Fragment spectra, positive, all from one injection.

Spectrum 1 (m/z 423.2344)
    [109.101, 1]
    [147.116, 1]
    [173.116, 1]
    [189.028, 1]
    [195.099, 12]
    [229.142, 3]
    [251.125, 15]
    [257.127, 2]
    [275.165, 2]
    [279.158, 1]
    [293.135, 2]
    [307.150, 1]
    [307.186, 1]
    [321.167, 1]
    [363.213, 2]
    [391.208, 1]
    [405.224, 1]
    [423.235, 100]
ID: Ion C21H36NaO7+, likely [M+Na]+ of C21H36O7; structure open. Retention time: 495 s.
Annotated peaks: 109.101 C8H13+; 147.116 C11H15+; 195.099 C9H16NaO3+; 229.142 C12H21O4+; 251.125 C12H20NaO4+; 279.158 C16H23O4+; 293.135 C14H22NaO5+; 307.150 C15H24NaO5+; 307.186 C16H28NaO4+; 363.213 C19H32NaO5+ loss of C2H4O2; 391.208 C20H32NaO6+ loss of CH4O; 405.224 C21H34NaO6+ loss of H2O; 423.235 precursor

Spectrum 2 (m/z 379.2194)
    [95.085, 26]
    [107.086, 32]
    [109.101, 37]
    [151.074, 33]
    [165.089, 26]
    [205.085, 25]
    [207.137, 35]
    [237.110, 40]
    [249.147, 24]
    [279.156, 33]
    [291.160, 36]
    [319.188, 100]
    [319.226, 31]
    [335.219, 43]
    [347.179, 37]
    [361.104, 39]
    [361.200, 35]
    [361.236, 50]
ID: The ion is C18H32N2NaO5+. Another ion of the same compound would help confirm this. Retention time: 501 s.
Annotated peaks: 95.085 C7H11+; 107.086 C8H11+; 109.101 C8H13+; 151.074 C9H11O2+; 165.089 C8H14NaO2+; 205.085 C12H13O3+; 207.137 C13H19O2+; 237.110 C11H18NaO4+; 249.147 C15H21O3+; 279.156 C14H24NaO4+; 291.160 C17H23O4+ loss of CH9N2NaO; 319.188 C17H28NaO4+ loss of CH4N2O

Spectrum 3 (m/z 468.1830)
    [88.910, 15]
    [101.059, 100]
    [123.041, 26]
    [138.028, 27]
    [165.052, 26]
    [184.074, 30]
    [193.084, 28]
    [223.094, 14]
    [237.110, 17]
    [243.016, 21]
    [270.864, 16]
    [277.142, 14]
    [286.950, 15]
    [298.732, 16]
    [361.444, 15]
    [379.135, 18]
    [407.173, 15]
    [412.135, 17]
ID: Not annotated. Retention time: 507 s.

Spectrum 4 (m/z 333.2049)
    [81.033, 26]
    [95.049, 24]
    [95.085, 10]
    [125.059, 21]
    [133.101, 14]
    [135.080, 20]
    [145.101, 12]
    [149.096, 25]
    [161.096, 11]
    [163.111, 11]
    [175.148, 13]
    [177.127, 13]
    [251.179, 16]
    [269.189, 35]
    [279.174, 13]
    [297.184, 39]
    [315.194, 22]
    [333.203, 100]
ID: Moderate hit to 5-[2-(furan-3-yl)ethyl]-8-hydroxy-5,6,8a-trimethyl-3,4,4a,6,7,8-hexahydronaphthalene-1-carboxylic acid, CC1CC(O)C2(C)C(C(=O)O)=CCCC2C1(C)CCc1ccoc1; C20H28O4 as [M+H]+. The formula is firmer than the structure. Belongs to Prenol lipids. Retention time: 521 s.
Annotated peaks: 81.033 C5H5O+; 95.049 C6H7O+; 95.085 C7H11+; 125.059 C7H9O2+; 133.101 C10H13+; 135.080 C9H11O+; 145.101 C11H13+; 149.096 C10H13O+; 161.096 C11H13O+; 163.111 C11H15O+; 175.148 C13H19+; 251.179 C19H23+ loss of CH6O4; 269.189 C19H25O+ loss of CH2O2 + H2O; 279.174 C20H23O+ loss of 3 H2O; 297.184 C20H25O2+ loss of 2 H2O; 315.194 C20H27O3+ loss of H2O; 333.203 precursor

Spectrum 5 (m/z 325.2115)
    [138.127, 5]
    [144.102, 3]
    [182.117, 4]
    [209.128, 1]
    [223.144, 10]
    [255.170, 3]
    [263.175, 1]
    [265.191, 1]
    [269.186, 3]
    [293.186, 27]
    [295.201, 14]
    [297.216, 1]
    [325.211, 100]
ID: The ion is C17H29N2O4+. Retention time: 526 s.
Annotated peaks: 138.127 C9H16N+; 144.102 C7H14NO2+; 182.117 C10H16NO2+; 209.128 C11H17N2O2+; 223.144 C12H19N2O2+; 255.170 C13H23N2O3+ loss of C4H6O; 263.175 C15H23N2O2+ loss of C2H6O2; 269.186 C14H25N2O3+ loss of C3H4O; 293.186 C16H25N2O3+ loss of CH4O; 295.201 C16H27N2O3+ loss of CH2O; 325.211 precursor

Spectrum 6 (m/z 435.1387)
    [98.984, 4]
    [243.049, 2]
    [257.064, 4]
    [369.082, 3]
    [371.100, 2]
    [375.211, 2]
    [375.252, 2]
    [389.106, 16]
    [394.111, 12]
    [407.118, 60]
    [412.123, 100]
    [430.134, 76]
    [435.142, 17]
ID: Not annotated. Retention time: 544 s.

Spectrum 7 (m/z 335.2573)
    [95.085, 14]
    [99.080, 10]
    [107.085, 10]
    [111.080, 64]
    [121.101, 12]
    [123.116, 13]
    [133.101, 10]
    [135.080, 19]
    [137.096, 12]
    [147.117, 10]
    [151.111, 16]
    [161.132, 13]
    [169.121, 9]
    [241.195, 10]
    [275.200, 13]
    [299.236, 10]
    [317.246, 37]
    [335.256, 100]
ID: Ion C21H35O3+, likely [M+H]+ of C21H34O3; structure open. Retention time: 548 s.
Annotated peaks: 95.085 C7H11+; 99.080 C6H11O+; 107.085 C8H11+; 111.080 C7H11O+; 121.101 C9H13+; 123.116 C9H15+; 133.101 C10H13+; 135.080 C9H11O+; 137.096 C9H13O+; 147.117 C11H15+; 151.111 C10H15O+; 161.132 C12H17+; 169.121 C10H17O2+; 241.195 C18H25+ loss of C3H10O3; 275.200 C18H27O2+ loss of C3H8O; 299.236 C21H31O+ loss of 2 H2O; 317.246 C21H33O2+ loss of H2O; 335.256 precursor

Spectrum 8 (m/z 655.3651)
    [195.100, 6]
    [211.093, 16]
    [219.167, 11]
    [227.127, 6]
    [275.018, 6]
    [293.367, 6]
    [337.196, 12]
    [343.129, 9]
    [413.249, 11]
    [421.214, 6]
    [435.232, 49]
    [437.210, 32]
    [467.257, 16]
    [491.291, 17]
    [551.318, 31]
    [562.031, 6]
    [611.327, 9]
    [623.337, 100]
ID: Ion C32H56NaO12+, likely [M+Na]+ of C32H56O12; structure open. Retention time: 556 s.
Annotated peaks: 211.093 C9H16NaO4+; 227.127 C12H19O4+; 275.018 C13H7O7+; 337.196 C17H30NaO5+; 413.249 C20H38NaO7+; 623.337 C31H52NaO11+ loss of CH4O

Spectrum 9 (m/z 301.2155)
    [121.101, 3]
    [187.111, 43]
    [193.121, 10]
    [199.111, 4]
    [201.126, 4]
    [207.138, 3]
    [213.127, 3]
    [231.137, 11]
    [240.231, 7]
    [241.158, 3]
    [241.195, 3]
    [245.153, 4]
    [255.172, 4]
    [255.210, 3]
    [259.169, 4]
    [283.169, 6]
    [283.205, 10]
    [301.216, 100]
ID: The ion is C20H29O2+. Retention time: 559 s.
Annotated peaks: 121.101 C9H13+; 187.111 C13H15O+; 193.121 C12H17O2+; 199.111 C14H15O+; 201.126 C14H17O+; 207.138 C13H19O2+ loss of C7H10; 213.127 C15H17O+ loss of C5H12O; 231.137 C15H19O2+ loss of C5H10; 241.158 C17H21O+ loss of C3H8O; 241.195 C18H25+ loss of C2H4O2; 245.153 C16H21O2+ loss of C4H8; 255.210 C19H27+ loss of CH2O2; 259.169 C17H23O2+ loss of C3H6; 283.205 C20H27O+ loss of H2O; 301.216 precursor

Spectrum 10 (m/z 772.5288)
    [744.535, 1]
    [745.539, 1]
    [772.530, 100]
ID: Ion C39H71N7NaO7+, likely [M+Na]+ of C39H71N7O7; structure open. Class: Carboxylic acids and derivatives. Another ion of the same compound would help confirm this. Retention time: 562 s.
Annotated peaks: 744.535 C38H71N7NaO6+ loss of CO; 772.530 precursor

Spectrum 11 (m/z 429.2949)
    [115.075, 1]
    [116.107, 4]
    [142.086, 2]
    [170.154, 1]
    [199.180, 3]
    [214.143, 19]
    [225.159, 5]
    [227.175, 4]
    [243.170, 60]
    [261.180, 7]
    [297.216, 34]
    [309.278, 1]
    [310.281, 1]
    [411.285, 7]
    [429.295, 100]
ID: The ion is C22H41N2O6+. Retention time: 568 s.
Annotated peaks: 116.107 C6H14NO+; 199.180 C11H23N2O+; 214.143 C11H20NO3+; 225.159 C12H21N2O2+; 227.175 C12H23N2O2+; 243.170 C12H23N2O3+; 261.180 C12H25N2O4+; 297.216 C16H29N2O3+; 411.285 C22H39N2O5+ loss of H2O; 429.295 precursor

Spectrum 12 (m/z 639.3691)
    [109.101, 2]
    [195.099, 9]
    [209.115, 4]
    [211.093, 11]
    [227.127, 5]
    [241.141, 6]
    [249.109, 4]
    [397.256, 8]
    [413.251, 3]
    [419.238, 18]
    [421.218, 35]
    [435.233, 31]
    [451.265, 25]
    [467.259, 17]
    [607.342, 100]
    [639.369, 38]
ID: Ion C32H56NaO11+, likely [M+Na]+ of C32H56O11; structure open. Retention time: 580 s.
Annotated peaks: 195.099 C9H16NaO3+; 209.115 C10H18NaO3+; 211.093 C9H16NaO4+; 227.127 C12H19O4+; 241.141 C11H22NaO4+; 419.238 C22H36NaO6+; 421.218 C21H34NaO7+; 435.233 C22H36NaO7+; 451.265 C23H40NaO7+; 467.259 C23H40NaO8+; 607.342 C31H52NaO10+ loss of CH4O; 639.369 precursor

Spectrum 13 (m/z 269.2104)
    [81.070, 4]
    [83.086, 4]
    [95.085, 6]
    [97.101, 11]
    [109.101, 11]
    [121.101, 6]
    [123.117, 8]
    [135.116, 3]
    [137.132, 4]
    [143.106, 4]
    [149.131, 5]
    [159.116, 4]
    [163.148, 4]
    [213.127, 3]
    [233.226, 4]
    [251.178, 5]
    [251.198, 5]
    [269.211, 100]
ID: The ion is C16H29O3+. Retention time: 589 s.
Annotated peaks: 81.070 C6H9+; 83.086 C6H11+; 95.085 C7H11+; 97.101 C7H13+; 109.101 C8H13+; 121.101 C9H13+; 123.117 C9H15+; 135.116 C10H15+; 137.132 C10H17+; 143.106 C8H15O2+; 149.131 C11H17+; 163.148 C12H19+; 269.211 precursor
Structure candidates for C16H28O3 [M+H]+, most likely first: 3-dodecyloxolane-2,5-dione, CCCCCCCCCCCCC1CC(=O)OC1=O (0.12); CCC1(C)OC1CCC(C)CCCC(C)=CC(=O)O (0.06); NP45, CC1(C)CCCC2(C)C1CCC(C)(O)C2CC(=O)O (0.04); none of these (0.78)

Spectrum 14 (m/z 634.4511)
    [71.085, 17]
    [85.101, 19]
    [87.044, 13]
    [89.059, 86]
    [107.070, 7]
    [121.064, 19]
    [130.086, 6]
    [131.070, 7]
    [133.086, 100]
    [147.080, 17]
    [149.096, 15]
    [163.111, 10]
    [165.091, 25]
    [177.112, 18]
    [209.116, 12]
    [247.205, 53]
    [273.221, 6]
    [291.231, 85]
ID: The ion is C33H64NO10+. Retention time: 594 s.
Annotated peaks: 71.085 C5H11+; 85.101 C6H13+; 87.044 C4H7O2+; 89.059 C4H9O2+; 107.070 C4H11O3+; 121.064 C8H9O+; 131.070 C6H11O3+; 133.086 C6H13O3+; 147.080 C10H11O+; 149.096 C10H13O+; 163.111 C11H15O+; 165.091 C10H13O2+; 177.112 C8H17O4+; 209.116 C12H17O3+; 247.205 C17H27O+; 273.221 C19H29O+; 291.231 C19H31O2+

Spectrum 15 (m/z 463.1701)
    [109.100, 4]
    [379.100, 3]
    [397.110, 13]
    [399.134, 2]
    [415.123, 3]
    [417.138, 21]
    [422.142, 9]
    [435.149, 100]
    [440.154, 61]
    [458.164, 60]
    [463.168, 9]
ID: Unassigned. Retention time: 614 s.

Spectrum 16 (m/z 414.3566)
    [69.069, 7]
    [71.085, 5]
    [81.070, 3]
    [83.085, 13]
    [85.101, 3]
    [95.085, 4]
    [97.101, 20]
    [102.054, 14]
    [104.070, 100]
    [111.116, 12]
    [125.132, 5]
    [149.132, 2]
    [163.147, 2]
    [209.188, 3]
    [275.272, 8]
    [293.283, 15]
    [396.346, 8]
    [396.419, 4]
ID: The ion is C24H48NO4+. Retention time: 636 s.
Annotated peaks: 69.069 C5H9+; 71.085 C5H11+; 83.085 C6H11+; 97.101 C7H13+; 102.054 C4H8NO2+; 104.070 C4H10NO2+; 111.116 C8H15+; 125.132 C9H17+; 293.283 C20H37O+; 396.346 C24H46NO3+ loss of H2O

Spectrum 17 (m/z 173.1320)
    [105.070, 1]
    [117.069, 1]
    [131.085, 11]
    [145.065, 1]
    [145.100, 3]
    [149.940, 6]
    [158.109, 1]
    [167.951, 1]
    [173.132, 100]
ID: The ion is C13H17+. Retention time: 647 s.
Annotated peaks: 105.070 C8H9+ loss of C5H8; 117.069 C9H9+ loss of C4H8; 131.085 C10H11+ loss of C3H6; 145.100 C11H13+ loss of C2H4; 173.132 precursor

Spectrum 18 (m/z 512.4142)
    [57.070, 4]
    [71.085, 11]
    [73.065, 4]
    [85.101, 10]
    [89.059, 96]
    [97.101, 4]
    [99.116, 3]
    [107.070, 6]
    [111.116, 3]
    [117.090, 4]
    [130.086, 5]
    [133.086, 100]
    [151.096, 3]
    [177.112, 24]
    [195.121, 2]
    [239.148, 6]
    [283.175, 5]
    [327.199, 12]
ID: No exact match. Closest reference: Polidocanol, CCCCCCCCCCCCOCCOCCOCCOCCOCCOCCOCCOCCOCCO ([M+NH4]+ 600.4681), shifted by -88.0524 (-C4H8O2). Ion C26H58NO8+, neutral C26H54O8. The scaffold is a hypothesis. Retention time: 654 s.
Annotated peaks: 57.070 C4H9+; 71.085 C5H11+; 73.065 C4H9O+; 85.101 C6H13+; 89.059 C4H9O2+; 97.101 C7H13+; 99.116 C7H15+; 107.070 C4H11O3+; 111.116 C8H15+; 117.090 C6H13O2+; 133.086 C6H13O3+; 151.096 C6H15O4+; 177.112 C8H17O4+; 195.121 C8H19O5+; 239.148 C10H23O6+; 283.175 C12H27O7+; 327.199 C14H31O8+

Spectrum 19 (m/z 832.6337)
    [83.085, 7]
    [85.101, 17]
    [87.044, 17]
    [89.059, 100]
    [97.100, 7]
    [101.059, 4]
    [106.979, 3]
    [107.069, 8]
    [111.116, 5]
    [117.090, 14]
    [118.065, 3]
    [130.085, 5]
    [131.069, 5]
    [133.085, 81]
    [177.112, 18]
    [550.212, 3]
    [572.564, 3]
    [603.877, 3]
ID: Ion C42H90NO14+, likely [M+NH4]+ of C42H86O14; structure open. Retention time: 662 s.
Annotated peaks: 83.085 C6H11+; 85.101 C6H13+; 87.044 C4H7O2+; 89.059 C4H9O2+; 97.100 C7H13+; 101.059 C5H9O2+; 107.069 C4H11O3+; 111.116 C8H15+; 117.090 C6H13O2+; 131.069 C6H11O3+; 133.085 C6H13O3+; 177.112 C8H17O4+
Structure candidates for C42H86O14 [M+NH4]+, most likely first: CCCCCCCCCCCCCCCCOCCOCCOCCOCCOCCOCCOCCOCCOCCOCCOCCOCCOCCO (0.30); none of these (0.70)

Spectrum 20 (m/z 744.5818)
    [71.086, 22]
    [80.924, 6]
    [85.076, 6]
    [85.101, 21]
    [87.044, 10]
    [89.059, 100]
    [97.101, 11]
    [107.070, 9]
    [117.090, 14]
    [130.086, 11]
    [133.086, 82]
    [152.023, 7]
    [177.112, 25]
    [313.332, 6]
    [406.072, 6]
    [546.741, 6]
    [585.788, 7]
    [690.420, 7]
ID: Ion C38H82NO12+, likely [M+NH4]+ of C38H78O12; structure open. Class: Organooxygen compounds. Retention time: 665 s.
Annotated peaks: 71.086 C5H11+; 85.101 C6H13+; 87.044 C4H7O2+; 89.059 C4H9O2+; 97.101 C7H13+; 107.070 C4H11O3+; 117.090 C6H13O2+; 133.086 C6H13O3+; 177.112 C8H17O4+
Structure candidates for C38H78O12 [M+NH4]+, most likely first: CCCCCCCCCCCCCCCCOCCOCCOCCOCCOCCOCCOCCOCCOCCOCCOCCO (0.44); none of these (0.56)

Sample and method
Source given for the study: environmental samples
MS platform: LTQ Orbitrap Elite
Method: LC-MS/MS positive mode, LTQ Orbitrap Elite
Setting: coastal air
Material: aerosol
Latitude and longitude as deposited: 32.87 N, 117.25 W
Title: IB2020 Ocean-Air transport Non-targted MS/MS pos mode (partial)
